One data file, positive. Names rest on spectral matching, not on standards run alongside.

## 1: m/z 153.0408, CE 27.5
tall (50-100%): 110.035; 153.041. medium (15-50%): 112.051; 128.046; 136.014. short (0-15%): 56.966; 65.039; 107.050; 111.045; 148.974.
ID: Likely formula C5H4N4O2 ([M+H]+, ion C5H5N4O2+). (p = 0.90).
Candidates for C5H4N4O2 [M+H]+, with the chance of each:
  Oxypurinol, O=c1nc2[nH][nH]cc-2c(=O)[nH]1 0.26
  3-hydroxy-7H-purin-6-one, O=c1ncn(O)c2nc[nH]c12 0.04
  not listed 0.70
Assigned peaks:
  110.035: C4H4N3O+ loss of HNCO
  153.041: C5H5N4O2+ precursor

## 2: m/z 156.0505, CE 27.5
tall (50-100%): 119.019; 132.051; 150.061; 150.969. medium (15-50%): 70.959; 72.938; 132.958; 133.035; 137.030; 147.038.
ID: Unassigned.

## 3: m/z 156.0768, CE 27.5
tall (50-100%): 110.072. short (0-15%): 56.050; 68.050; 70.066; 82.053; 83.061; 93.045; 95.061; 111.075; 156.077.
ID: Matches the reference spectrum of histidine. Formula C6H9N3O2, ion [M+H]+, structure NC(Cc1c[nH]cn1)C(=O)O. Stereochemistry is not determined. Belongs to Organic acids and derivatives > Carboxylic acids and derivatives. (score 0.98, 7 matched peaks).
Assigned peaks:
  56.050: C3H6N+ loss of C3H4N2O2
  68.050: C4H6N+ loss of C2H4N2O2
  83.061: C4H7N2+ (piece *Cc1c[nH]cn1)
  93.045: C5H5N2+ loss of CH5NO2
  95.061: C5H7N2+ loss of CH3NO2
  110.072: C5H8N3+ histidine immonium
  156.077: C6H10N3O2+ precursor

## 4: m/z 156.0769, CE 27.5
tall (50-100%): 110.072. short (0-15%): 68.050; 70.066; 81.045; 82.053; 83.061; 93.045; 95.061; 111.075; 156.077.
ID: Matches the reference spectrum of histidine. Formula C6H9N3O2, ion [M+H]+, structure NC(Cc1c[nH]cn1)C(=O)O. Isomers are not excluded. Compound class: Carboxylic acids and derivatives. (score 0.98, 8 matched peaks).
Assigned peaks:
  68.050: C4H6N+ loss of C2H4N2O2
  81.045: C4H5N2+ (piece *Cc1c[nH]cn1)
  83.061: C4H7N2+ (piece *Cc1c[nH]cn1)
  93.045: C5H5N2+ loss of CH5NO2
  95.061: C5H7N2+ loss of CH3NO2
  110.072: C5H8N3+ histidine immonium
  156.077: C6H10N3O2+ precursor

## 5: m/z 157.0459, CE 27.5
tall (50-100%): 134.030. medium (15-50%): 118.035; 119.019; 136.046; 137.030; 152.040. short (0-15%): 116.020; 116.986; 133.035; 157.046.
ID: No confident match or formula.

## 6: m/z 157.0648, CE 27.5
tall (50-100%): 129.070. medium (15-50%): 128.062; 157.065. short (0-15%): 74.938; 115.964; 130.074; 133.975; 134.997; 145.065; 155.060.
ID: Ion formula C11H9O+; adduct and structure open. (p = 0.99).
Assigned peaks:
  128.062: C10H8+•
  129.070: C10H9+ loss of CO

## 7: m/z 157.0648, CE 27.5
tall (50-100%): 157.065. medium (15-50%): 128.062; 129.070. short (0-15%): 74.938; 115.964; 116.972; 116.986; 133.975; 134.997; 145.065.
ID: Ion formula C11H9O+; adduct and structure open. (p = 0.99).
Assigned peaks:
  128.062: C10H8+•
  129.070: C10H9+ loss of CO

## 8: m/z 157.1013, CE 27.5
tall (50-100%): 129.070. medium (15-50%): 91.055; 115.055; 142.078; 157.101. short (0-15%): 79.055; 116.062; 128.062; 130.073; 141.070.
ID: Ion formula C12H13+; adduct and structure open. (p = 1.00).
Assigned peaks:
  79.055: C6H7+ loss of C6H6
  91.055: C7H7+ loss of C5H6
  115.055: C9H7+ loss of C3H6
  128.062: C10H8+•
  129.070: C10H9+ loss of C2H4
  142.078: C11H10+•
  157.101: C12H13+ precursor

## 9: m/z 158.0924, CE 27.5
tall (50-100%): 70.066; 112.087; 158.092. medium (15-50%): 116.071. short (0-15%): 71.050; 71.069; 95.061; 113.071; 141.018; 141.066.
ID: Likely formula C6H11N3O2 ([M+H]+, ion C6H12N3O2+). Class: Carboxylic acids and derivatives. (p = 0.97).
Candidates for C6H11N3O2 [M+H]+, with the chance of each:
  2-amino-5-(cyanoamino)pentanoic acid, N#CNCCCC(N)C(=O)O 0.30
  NC1=NCCCC(C(=O)O)N1 0.23
  2-amino-2-(propyliminomethylimino)acetic acid, CCCN=CN=C(N)C(=O)O 0.04
  not listed 0.43
Assigned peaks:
  70.066: C4H8N+ loss of C2H4N2O2
  71.050: C4H7O+ loss of C2H5N3O
  112.087: C5H10N3+ loss of CH2O2
  113.071: C5H9N2O+ loss of CH3NO
  116.071: C5H10NO2+ loss of CH2N2
  141.066: C6H9N2O2+ loss of NH3
  158.092: C6H12N3O2+ precursor

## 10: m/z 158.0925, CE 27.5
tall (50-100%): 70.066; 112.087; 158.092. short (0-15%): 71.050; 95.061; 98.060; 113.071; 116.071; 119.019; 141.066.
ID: Likely formula C6H11N3O2 ([M+H]+, ion C6H12N3O2+). Class: Carboxylic acids and derivatives. (p = 0.97).
Candidates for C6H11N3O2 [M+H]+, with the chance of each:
  2-amino-5-(cyanoamino)pentanoic acid, N#CNCCCC(N)C(=O)O 0.30
  NC1=NCCCC(C(=O)O)N1 0.23
  2-amino-2-(propyliminomethylimino)acetic acid, CCCN=CN=C(N)C(=O)O 0.04
  not listed 0.43
Assigned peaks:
  70.066: C4H8N+ loss of C2H4N2O2
  71.050: C4H7O+ loss of C2H5N3O
  112.087: C5H10N3+ loss of CH2O2
  113.071: C5H9N2O+ loss of CH3NO
  116.071: C5H10NO2+ loss of CH2N2
  141.066: C6H9N2O2+ loss of NH3
  158.092: C6H12N3O2+ precursor

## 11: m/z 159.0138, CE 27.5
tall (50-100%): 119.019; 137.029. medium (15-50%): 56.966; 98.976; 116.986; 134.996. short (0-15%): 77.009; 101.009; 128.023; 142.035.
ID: Not annotated.

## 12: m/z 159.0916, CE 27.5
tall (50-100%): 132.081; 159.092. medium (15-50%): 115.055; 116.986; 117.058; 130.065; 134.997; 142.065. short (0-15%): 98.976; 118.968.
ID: Ion formula C10H11N2+; adduct and structure open. (p = 1.00).
Assigned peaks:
  115.055: C9H7+ loss of CH4N2
  117.058: C8H7N+•
  130.065: C9H8N+ loss of CH3N
  132.081: C9H10N+ loss of HCN
  142.065: C10H8N+ loss of NH3
  159.092: C10H11N2+ precursor

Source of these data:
Organism listed for the study: Cucurbita moschata
Mass spectrometer: Q Exactive
Data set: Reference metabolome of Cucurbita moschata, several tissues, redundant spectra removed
